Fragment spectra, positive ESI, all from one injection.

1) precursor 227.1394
55.0541 8 C4H7+
56.0494 6 C3H6N+
60.0443 13 C2H6NO+
67.0541 10 C5H7+
68.0493 40 C4H6N+
69.0696 12 C5H9+
70.0649 34 C4H8N+
79.0540 30 C6H7+
80.0492 6 C5H6N+
81.0697 23 C6H9+
82.0650 8 C5H8N+
84.0442 9 C4H6NO+
84.0807 12 C5H10N+
85.0283 7 C4H5O2+
86.0599 64 C4H8NO+
86.0962 100 C5H12N+
87.0437 6 C4H7O2+
94.0650 6 C6H8N+
95.0489 6 C6H7O+
96.0807 8 C6H10N+
97.0647 6 C6H9O+
97.0758 6 C5H9N2+
108.0809 6 C7H10N+
110.0600 12 C6H8NO+
110.0964 57 C7H12N+
114.0549 23 C5H8NO2+
114.0914 7 C6H12NO+
125.0711 20 C6H9N2O+
138.0913 9 C8H12NO+
140.9866 11
141.1022 10 C7H13N2O+
152.9864 17
153.1387 7 C9H17N2+
155.1176 7 C8H15N2O+
181.1342 7 C10H17N2O+
227.1395 22 precursor
Call: Ion C11H19N2O3+, likely [M+H]+ of C11H18N2O3; structure open. Likely class: Carboxylic acids and derivatives. Eluted at 85 s.
Ranked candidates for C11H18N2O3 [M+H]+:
  CC(C)CC1NC(=O)C2C(O)CCN2C1=O, p=15%
  CC(C)CC1N=C(O)C2CCC(O)N2C1=O, p=6%
  cyclo(L-Leu-L-4-Hyp), CC(C)CC1NC(=O)C2CC(O)CN2C1=O, p=6%
  something else, p=73%

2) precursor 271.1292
57.0333 4
70.0648 3
85.0281 22 C4H5O2+
97.0757 31 C5H9N2+
113.0231 2
114.0660 2
123.0914 5 C7H11N2+
141.1020 100 C7H13N2O+
181.0972 3
253.1185 3
271.1292 44 precursor
Call: Composition C12H19N2O5+; not identified further. Likely class: Carboxylic acids and derivatives. Eluted at 69 s.

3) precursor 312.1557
60.0442 3
70.0649 5 C4H8N+
80.0492 4 C5H6N+
82.0649 5 C5H8N+
84.0440 15 C4H6NO+
84.0804 6 C5H10N+
85.0280 23 C4H5O2+
94.0653 3
95.0599 7 C5H7N2+
96.0804 16 C6H10N+
97.0882 4
106.0649 7 C7H8N+
113.1069 4 C6H13N2+
120.0805 4
121.0758 4
122.0833 3
123.0913 100 C7H11N2+
130.0496 4 C5H8NO3+
135.0917 4
136.0754 7 C8H10NO+
139.0863 23 C7H11N2O+
148.0753 9 C9H10NO+
155.1174 22 C8H15N2O+
164.0704 13 C9H10NO2+
165.1020 7 C9H13N2O+
182.0808 7 C9H12NO3+
183.1130 5 C9H15N2O2+
195.1126 9 C10H15N2O2+
202.0855 5 C12H12NO2+
209.1282 7 C11H17N2O2+
220.0970 4
266.1022 3
266.1502 10 C13H20N3O3+
294.0984 3
294.1445 4
312.1555 77 precursor
Call: Ion C14H22N3O5+, likely [M+H]+ of C14H21N3O5; structure open. Eluted at 78 s.
Ranked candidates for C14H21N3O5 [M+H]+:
  Cc1nn(C)c(C)c1CCC(=O)NC(CCC(=O)O)C(=O)O (in silico), p=13%
  something else, p=87%

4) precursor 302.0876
57.0334 8 C3H5O+
70.0649 14 C4H8N+
72.0806 4
80.0493 6 C5H6N+
82.0524 10
84.0442 62 C4H6NO+
84.0805 6 C5H10N+
85.0282 64 C4H5O2+
86.0598 5 C4H8NO+
94.0650 11 C6H8N+
102.0547 7 C4H8NO2+
108.0442 52 C6H6NO+
109.0282 12 C6H5O2+
110.0711 13
111.0438 11 C6H7O2+
114.0548 9 C5H8NO2+
116.0704 18 C5H10NO2+
122.0599 19 C7H8NO+
126.0547 22 C6H8NO2+
130.0498 16 C5H8NO3+
131.0338 15 C5H7O4+
136.0757 7 C8H10NO+
140.0705 10 C7H10NO2+
150.0547 11 C8H8NO2+
154.0497 5 C7H8NO3+
156.0654 6 C7H10NO3+
164.0705 16 C9H10NO2+
168.0655 31 C8H10NO3+
173.0923 7
178.0499 10 C9H8NO3+
192.0654 28 C10H10NO3+
210.0761 16 C10H12NO4+
220.0604 4 C11H10NO4+
238.0711 100 C11H12NO5+
256.0814 20 C11H14NO6+
284.0771 6 C12H14NO7+
Call: Ion C12H16NO8+, likely [M+H]+ of C12H15NO8; structure open. Likely class: Carboxylic acids and derivatives. Eluted at 73 s.

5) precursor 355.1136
70.0649 13 C4H8N+
84.0442 11 C4H6NO+
84.0807 3
85.0286 6 C4H5O2+
87.0441 4 C4H7O2+
96.0442 24 C5H6NO+
106.0650 5 C7H8N+
110.0716 3
111.1004 3
130.0499 14 C5H8NO3+
134.0600 100 C8H8NO+
135.0444 7 C8H7O2+
152.0699 4
156.0651 6 C7H10NO3+
157.8853 3
162.0217 6
162.0551 69 C9H8NO2+
167.1187 3
180.0658 52 C9H10NO3+
208.0607 27 C10H10NO4+
208.1176 4
225.0875 11 C10H13N2O4+
251.1059 3
260.7336 3
263.1034 7 C13H15N2O4+
309.1096 11
355.1130 3 precursor
Call: Ion formula probably C15H19N2O8+. Eluted at 87 s.

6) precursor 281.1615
74.0234 3
81.0445 3
87.0438 9 C4H7O2+
95.0602 100 C5H7N2+
96.0807 3
107.0603 36 C6H7N2+
110.0712 33 C5H8N3+
113.1073 2
120.0807 4 C8H10N+
121.0843 4
122.0712 49 C6H8N3+
124.0869 5 C6H10N3+
133.0397 8 C7H5N2O+
144.0807 5 C10H10N+
149.1076 4
150.0662 5 C7H8N3O+
155.1180 8 C8H15N2O+
169.9901 4
177.1025 3
191.1182 2
218.1290 2
263.1397 2
Call: Ion C13H21N4O3+, likely [M+H]+ of C13H20N4O3; structure open. Likely class: Carboxylic acids and derivatives. Eluted at 83 s.

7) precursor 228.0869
55.0542 14 C4H7+
57.0334 10 C3H5O+
67.0541 12 C5H7+
68.0493 8 C4H6N+
69.0333 18 C4H5O+
70.0650 14 C4H8N+
74.0235 19 C2H4NO2+
81.0334 8 C5H5O+
81.0698 10 C6H9+
82.0649 6 C5H8N+
84.0443 68 C4H6NO+
84.0808 7 C5H10N+
85.0283 78 C4H5O2+
86.0963 11
87.0997 8
94.0652 13 C6H8N+
96.0444 16 C5H6NO+
97.0522 40
98.0600 95 C5H8NO+
99.0076 10 C4H3O3+
108.0808 39 C7H10N+
109.0649 8 C7H9O+
110.0599 14 C6H8NO+
110.0965 7 C7H12N+
120.0807 8 C8H10N+
122.0601 33 C7H8NO+
130.0499 6 C5H8NO3+
136.0394 40 C7H6NO2+
136.0759 100 C8H10NO+
141.9859 10
153.9860 19
154.0867 10 C8H12NO2+
164.0709 81 C9H10NO2+
182.0816 33 C9H12NO3+
210.0767 28 C10H12NO4+
228.0873 40 precursor
Call: Composition C10H14NO5+; not identified further. Likely class: Carboxylic acids and derivatives. Eluted at 87 s.

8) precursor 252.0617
68.0494 6 C4H6N+
80.0130 5 C4H2NO+
81.0446 21 C4H5N2+
82.0525 5
84.0443 4 C4H6NO+
93.0447 5 C5H5N2+
105.0447 6 C6H5N2+
107.0603 19 C6H7N2+
110.0713 3
111.0553 16 C5H7N2O+
120.0556 9 C6H6N3+
121.0396 3
123.0552 11 C6H7N2O+
132.0557 21 C7H6N3+
133.0396 4 C7H5N2O+
133.0634 100 C7H7N3+•
134.0712 24 C7H8N3+
135.0553 15 C7H7N2O+
138.0662 12 C6H8N3O+
141.0659 12
144.0558 4
145.0397 4 C8H5N2O+
150.0662 4
159.0427 6
160.0505 51 C8H6N3O+
161.0585 11 C8H7N3O+•
162.0662 67 C8H8N3O+
177.0534 7
178.0612 79 C8H8N3O2+
180.0768 52 C8H10N3O2+
188.0455 62 C9H6N3O2+
190.0610 31 C9H8N3O2+
206.0560 25 C9H8N3O3+
208.0718 6 C9H10N3O3+
234.0509 26 C10H8N3O4+
252.0615 26 precursor
Call: Ion C10H10N3O5+, likely [M+H]+ of C10H9N3O5; structure open. Eluted at 80 s.

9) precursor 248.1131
55.0177 9 C3H3O+
56.0494 6 C3H6N+
73.0282 8 C3H5O2+
84.0442 100 C4H6NO+
85.0283 5 C4H5O2+
86.0962 7 C5H12N+
87.0996 5
100.0393 4
101.0232 23 C4H5O3+
102.0548 22 C4H8NO2+
114.0548 2
124.0756 2
130.0499 32 C5H8NO3+
138.0550 51 C7H8NO2+
148.0605 5 C5H10NO4+
166.0500 6 C8H8NO3+
Call: Ion C10H18NO6+, likely [M+H]+ of C10H17NO6; structure open. Likely class: Carboxylic acids and derivatives. Eluted at 72 s.

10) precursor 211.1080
60.0443 3
70.0650 14 C4H8N+
86.0963 4 C5H12N+
96.0807 3
98.0600 3
124.0757 7 C7H10NO+
134.0600 74 C8H8NO+
140.0706 12 C7H10NO2+
151.0866 5 C8H11N2O+
152.0706 100 C8H10NO2+
211.1077 8 precursor
Call: Composition C10H15N2O3+; not identified further. Eluted at 82 s.

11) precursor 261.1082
56.0497 12 C3H6N+
65.0387 6 C5H5+
68.0496 14 C4H6N+
70.0653 30 C4H8N+
82.0654 4
83.0494 7 C5H7O+
84.0447 70 C4H6NO+
84.0809 7 C5H10N+
86.0603 28 C4H8NO+
86.0967 40 C5H12N+
90.0553 19 C3H8NO2+
91.0547 3
98.0604 13 C5H8NO+
98.9844 5
100.0221 3
102.0554 6 C4H8NO2+
104.0531 3
107.0496 12 C7H7O+
110.0605 8 C6H8NO+
113.0719 3
114.0554 13 C5H8NO2+
120.0814 76 C8H10N+
128.0712 14 C6H10NO2+
130.0505 100 C5H8NO3+
133.0330 3
136.0763 23 C8H10NO+
144.0658 3
148.0615 4
149.0245 3
150.0587 3
155.0825 6
156.0665 28
163.0161 9
167.0818 4
170.0697 3
187.1242 3
Call: Ion C10H17N2O6+, likely [M+H]+ of C10H16N2O6; structure open. Likely class: Carboxylic acids and derivatives. Eluted at 81 s.

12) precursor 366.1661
70.0649 9 C4H8N+
84.0449 10 C4H6NO+
84.0807 29 C5H10N+
87.0439 93 C4H7O2+
114.0550 7 C5H8NO2+
128.0709 11 C6H10NO2+
130.0497 9 C5H8NO3+
133.0761 41 C8H9N2+
151.0867 89 C8H11N2O+
164.9845 8
166.0983 6
219.1135 36 C12H15N2O2+
221.1590 5
237.1239 100 C12H17N2O3+
262.1207 7
278.9180 5
348.1581 7
366.1653 14 precursor
Call: Formula C17H23N3O6 ([M+H]+), rings plus double bonds: 8. No structure assigned. Eluted at 69 s.

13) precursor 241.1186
57.0335 2
60.0443 7 C2H6NO+
70.0650 5 C4H8N+
79.0541 10 C6H7+
81.0698 3
82.0650 3
85.0283 12 C4H5O2+
87.0439 15 C4H7O2+
91.0541 3
94.0650 3
96.0807 6 C6H10N+
106.0650 5 C7H8N+
107.0490 2
108.0807 8 C7H10N+
109.0760 4
110.0601 3
110.0839 3
111.0915 54 C6H11N2+
118.0651 2
124.0756 7 C7H10NO+
125.0834 3
136.0757 12 C8H10NO+
137.0710 4
146.0599 2
151.0865 3
152.0705 100 C8H10NO2+
153.0783 9
155.0813 30 C7H11N2O2+
163.0863 3
164.0706 5 C9H10NO2+
181.0972 11 C9H13N2O2+
211.1077 14 C10H15N2O3+
223.1079 3
241.1182 48 precursor
Call: Composition C11H17N2O4+; not identified further. Eluted at 78 s.

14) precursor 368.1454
70.0648 2
86.0961 4 C5H12N+
88.0390 3
95.0601 33 C5H7N2+
110.0710 10 C5H8N3+
116.0339 5 C4H6NO3+
120.0805 100 C8H10N+
122.0710 43 C6H8N3+
133.0394 5 C7H5N2O+
134.0445 4 C4H8NO4+
134.0962 45 C9H12N+
150.0660 6 C7H8N3O+
166.0973 2
167.1179 3
175.0714 5 C6H11N2O4+
207.0980 3
218.1289 7 C12H16N3O+
221.0770 19 C7H13N2O6+
231.0614 5 C8H11N2O6+
235.1080 5 C12H15N2O3+
235.1556 13 C14H21NO2+•
246.1243 2
263.1504 6
Call: Ion C16H22N3O7+, likely [M+H]+ of C16H21N3O7; structure open. Likely class: Carboxylic acids and derivatives. Eluted at 74 s.
Ranked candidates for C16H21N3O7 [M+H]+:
  Phe-Ser-Asp, NC(Cc1ccccc1)C(=O)NC(CO)C(=O)NC(CC(=O)O)C(=O)O, p=6%
  NC(Cc1ccccc1)C(=O)NC(CNC(CC(=O)O)C(=O)O)C(=O)O (in silico), p=5%
  something else, p=89%

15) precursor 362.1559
70.0650 7 C4H8N+
72.0806 25 C4H10N+
83.0489 3
84.0442 100 C4H6NO+
84.0806 4 C5H10N+
85.0280 4
86.0962 4 C5H12N+
88.0393 3
100.0754 3
101.0596 5 C5H9O2+
102.0546 10 C4H8NO2+
110.0713 5 C5H8N3+
114.0552 3
124.0756 6 C7H10NO+
126.0546 5 C6H8NO2+
127.0865 6 C6H11N2O+
128.0703 4 C6H10NO2+
129.0657 11 C5H9N2O2+
130.0499 17 C5H8NO3+
130.0863 7 C6H12NO2+
138.0914 8 C8H12NO+
142.0862 12 C7H12NO2+
148.0604 18 C5H10NO4+
166.0864 26 C9H12NO2+
169.0974 5 C8H13N2O2+
170.0807 3
171.0766 6 C7H11N2O3+
184.0970 3
187.1076 55 C8H15N2O3+
192.0862 7 C7H14NO5+
212.0918 36 C10H14NO4+
215.1025 3
240.0863 6 C11H14NO5+
257.1143 3
258.0971 72 C11H16NO6+
291.1656 3
Call: Ion C14H24N3O8+, likely [M+H]+ of C14H23N3O8; structure open. Eluted at 73 s.

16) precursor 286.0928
57.0332 11 C3H5O+
68.0490 11 C4H6N+
70.0648 29 C4H8N+
74.0234 10 C2H4NO2+
82.0647 9 C5H8N+
84.0441 58 C4H6NO+
84.0804 26 C5H10N+
85.0281 93 C4H5O2+
96.0440 76 C5H6NO+
102.0544 10 C4H8NO2+
110.0598 24 C6H8NO+
114.0546 16 C5H8NO2+
116.0703 10 C5H10NO2+
129.1020 33
130.0497 20 C5H8NO3+
131.0336 12 C5H7O4+
134.0602 14 C8H8NO+
138.0547 22 C7H8NO2+
139.0388 9 C7H7O3+
139.0865 9
140.0818 15
148.0757 14 C9H10NO+
150.0549 9 C8H8NO2+
156.0652 21 C7H10NO3+
162.0550 24 C9H8NO2+
176.0707 38 C10H10NO2+
180.0655 35 C9H10NO3+
194.0811 25 C10H12NO3+
196.0607 17 C9H10NO4+
204.0656 21 C11H10NO3+
208.0606 50 C10H10NO4+
222.0762 31 C11H12NO4+
226.0713 100 C10H12NO5+
240.0869 23 C11H14NO5+
268.0817 12 C12H14NO6+
286.0926 33 precursor
Call: Composition C12H16NO7+; not identified further. Likely class: Carboxylic acids and derivatives. Eluted at 78 s.

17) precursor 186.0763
56.0494 3
67.0541 2
68.0493 11 C4H6N+
70.0649 4 C4H8N+
84.0442 6 C4H6NO+
84.0806 7 C5H10N+
94.0650 7 C6H8N+
112.0755 100 C6H10NO+
140.0706 70 C7H10NO2+
Call: Ion C8H12NO4+, likely [M+H]+ of C8H11NO4; structure open. Eluted at 76 s.
Ranked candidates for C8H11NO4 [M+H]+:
  CC(=O)CN1C(=O)CCC1C(=O)O (in silico), p=9%
  1-(2-oxopropanoyl)pyrrolidine-2-carboxylic acid, CC(=O)C(=O)N1CCCC1C(=O)O, p=5%
  something else, p=86%

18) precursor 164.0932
54.0336 2
55.0289 1
55.9342 1
72.9369 2
79.0288 7 C4H3N2+
81.0445 2 C4H5N2+
90.9473 1
91.0539 1
93.0444 2 C5H5N2+
94.0480 1
95.0601 1
96.0555 1
106.0398 17 C5H4N3+
107.0477 1
120.0555 2 C6H6N3+
122.0712 27 C6H8N3+
123.0664 5 C5H7N4+
126.0548 1
136.0757 5
146.0601 3
147.0666 46 C7H7N4+
164.0931 100 precursor
Call: Ion C7H10N5+, likely [M+H]+ of C7H9N5; structure open. Eluted at 72 s.

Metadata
Organism or sample type: Amycolatopsis japonicum
Instrument: Orbitrap ID-X
Preparation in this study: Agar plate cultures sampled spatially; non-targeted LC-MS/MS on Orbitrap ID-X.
Sample metadata: setting: agar plate
Study: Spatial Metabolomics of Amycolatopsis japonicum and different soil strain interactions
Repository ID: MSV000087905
